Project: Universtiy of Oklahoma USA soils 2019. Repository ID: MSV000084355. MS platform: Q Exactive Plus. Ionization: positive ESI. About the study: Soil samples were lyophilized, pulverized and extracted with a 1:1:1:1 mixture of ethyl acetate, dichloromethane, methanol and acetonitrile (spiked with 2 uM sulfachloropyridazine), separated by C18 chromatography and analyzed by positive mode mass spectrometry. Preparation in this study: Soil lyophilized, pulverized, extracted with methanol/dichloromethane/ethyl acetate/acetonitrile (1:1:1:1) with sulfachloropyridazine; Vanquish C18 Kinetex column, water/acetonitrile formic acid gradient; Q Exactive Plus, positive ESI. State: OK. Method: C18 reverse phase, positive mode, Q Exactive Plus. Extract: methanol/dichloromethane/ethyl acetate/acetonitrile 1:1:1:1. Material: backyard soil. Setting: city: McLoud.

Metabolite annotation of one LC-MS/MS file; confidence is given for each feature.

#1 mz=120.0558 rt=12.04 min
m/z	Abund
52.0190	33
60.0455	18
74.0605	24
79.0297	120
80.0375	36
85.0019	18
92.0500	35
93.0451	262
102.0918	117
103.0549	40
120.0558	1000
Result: Ion formula C6H6N3+; adduct and structure open.
Peak formulas, by exact mass: 52.0190 C3H2N+ (loss of C3H4N2) | 79.0297 C4H3N2+ (loss of C2H3N) | 80.0375 C4H4N2+• | 93.0451 C5H5N2+ (loss of HCN) | 120.0558 C6H6N3+ (precursor)

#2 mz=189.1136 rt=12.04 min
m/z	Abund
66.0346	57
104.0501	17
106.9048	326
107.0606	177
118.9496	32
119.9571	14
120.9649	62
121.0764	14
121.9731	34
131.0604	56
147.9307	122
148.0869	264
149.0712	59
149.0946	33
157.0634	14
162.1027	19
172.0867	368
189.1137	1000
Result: Ion formula C10H13N4+; adduct and structure open.
Peak formulas, by exact mass: 66.0346 C4H4N+ | 104.0501 C7H6N+ (loss of C3H7N3) | 107.0606 C6H7N2+ (loss of C4H6N2) | 131.0604 C8H7N2+ (loss of C2H6N2) | 148.0869 C8H10N3+ (loss of C2H3N) | 162.1027 C9H12N3+ (loss of HCN) | 172.0867 C10H10N3+ (loss of NH3) | 189.1137 C10H13N4+ (precursor)

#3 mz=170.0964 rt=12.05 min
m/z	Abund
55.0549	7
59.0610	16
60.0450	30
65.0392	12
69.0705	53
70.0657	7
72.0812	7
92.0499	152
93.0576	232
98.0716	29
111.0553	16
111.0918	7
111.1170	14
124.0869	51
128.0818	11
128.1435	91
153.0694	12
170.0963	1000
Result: Ion formula C12H12N+; adduct and structure open. Likely class: Benzene and substituted derivatives.
Peak formulas, by exact mass: 65.0392 C5H5+ | 92.0499 C6H6N+ (loss of C6H6) | 93.0576 C6H7N+• | 153.0694 C12H9+ (loss of NH3) | 170.0963 C12H12N+ (precursor)

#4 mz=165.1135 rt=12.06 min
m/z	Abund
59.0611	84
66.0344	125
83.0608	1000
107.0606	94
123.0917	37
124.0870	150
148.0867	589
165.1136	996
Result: Ion formula C8H13N4+; adduct and structure open.
Peak formulas, by exact mass: 59.0611 C2H7N2+ | 66.0344 C4H4N+ (loss of C4H9N3) | 83.0608 C4H7N2+ (loss of C4H6N2) | 107.0606 C6H7N2+ (loss of C2H6N2) | 124.0870 C6H10N3+ (loss of C2H3N) | 148.0867 C8H10N3+ (loss of NH3) | 165.1136 C8H13N4+ (precursor)

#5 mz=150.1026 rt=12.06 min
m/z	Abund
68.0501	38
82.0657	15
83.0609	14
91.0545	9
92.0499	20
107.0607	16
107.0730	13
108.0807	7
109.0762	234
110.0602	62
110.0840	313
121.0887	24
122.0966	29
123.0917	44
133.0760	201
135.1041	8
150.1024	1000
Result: Ion formula C8H12N3+; adduct and structure open.
Peak formulas, by exact mass: 68.0501 C4H6N+ (loss of C4H6N2) | 82.0657 C5H8N+ (loss of C3H4N2) | 83.0609 C4H7N2+ (loss of C4H5N) | 92.0499 C6H6N+ (loss of C2H6N2) | 107.0607 C6H7N2+ (loss of C2H5N) | 109.0762 C6H9N2+ (loss of C2H3N) | 123.0917 C7H11N2+ (loss of HCN) | 133.0760 C8H9N2+ (loss of NH3) | 150.1024 C8H12N3+ (precursor)

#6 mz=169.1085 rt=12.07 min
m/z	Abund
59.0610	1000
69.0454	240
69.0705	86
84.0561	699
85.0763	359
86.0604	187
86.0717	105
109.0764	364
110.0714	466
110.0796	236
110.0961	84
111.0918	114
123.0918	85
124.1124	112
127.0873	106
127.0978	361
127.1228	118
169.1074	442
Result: Ion formula C7H13N4O+; adduct and structure open.
Peak formulas, by exact mass: 59.0610 C2H7N2+ | 69.0454 C3H5N2+ | 69.0705 C5H9+ | 84.0561 C3H6N3+ (loss of C4H7NO) | 85.0763 C4H9N2+ (loss of C3H4N2O) | 86.0717 C3H8N3+ (loss of C4H5NO) | 109.0764 C6H9N2+ (loss of CH4N2O) | 110.0714 C5H8N3+ (loss of C2H5NO) | 111.0918 C6H11N2+ (loss of CH2N2O) | 127.0873 C6H11N2O+ (loss of CH2N2) | 127.0978 C5H11N4+ (loss of C2H2O) | 169.1074 C7H13N4O+ (precursor)

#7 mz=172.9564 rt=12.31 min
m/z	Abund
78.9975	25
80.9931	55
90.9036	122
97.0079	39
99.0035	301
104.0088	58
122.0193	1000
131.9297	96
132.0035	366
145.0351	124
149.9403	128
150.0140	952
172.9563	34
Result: Not annotated.

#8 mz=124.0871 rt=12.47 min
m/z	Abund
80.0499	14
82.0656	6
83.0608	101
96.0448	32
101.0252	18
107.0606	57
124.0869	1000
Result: Ion formula C6H10N3+; adduct and structure open. Likely class: Diazines.
Peak formulas, by exact mass: 80.0499 C5H6N+ (loss of CH4N2) | 82.0656 C5H8N+ (loss of CH2N2) | 83.0608 C4H7N2+ (loss of C2H3N) | 107.0606 C6H7N2+ (loss of NH3) | 124.0869 C6H10N3+ (precursor)

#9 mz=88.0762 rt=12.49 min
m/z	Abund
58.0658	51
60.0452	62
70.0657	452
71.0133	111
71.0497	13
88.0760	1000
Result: C4H10NO+; most likely C4H9NO as [M+H]+. No structure assigned.
Possible structures for C4H9NO [M+H]+ (probability): 0.09 2-(1-Aziridinyl)ethanol, OCCN1CC1 | 0.04 pyrrolidin-3-ol, OC1CCNC1 | 0.87 not listed
Peak formulas, by exact mass: 58.0658 C3H8N+ (loss of CH2O) | 60.0452 C2H6NO+ (loss of C2H4) | 70.0657 C4H8N+ (loss of H2O) | 88.0760 C4H10NO+ (precursor)
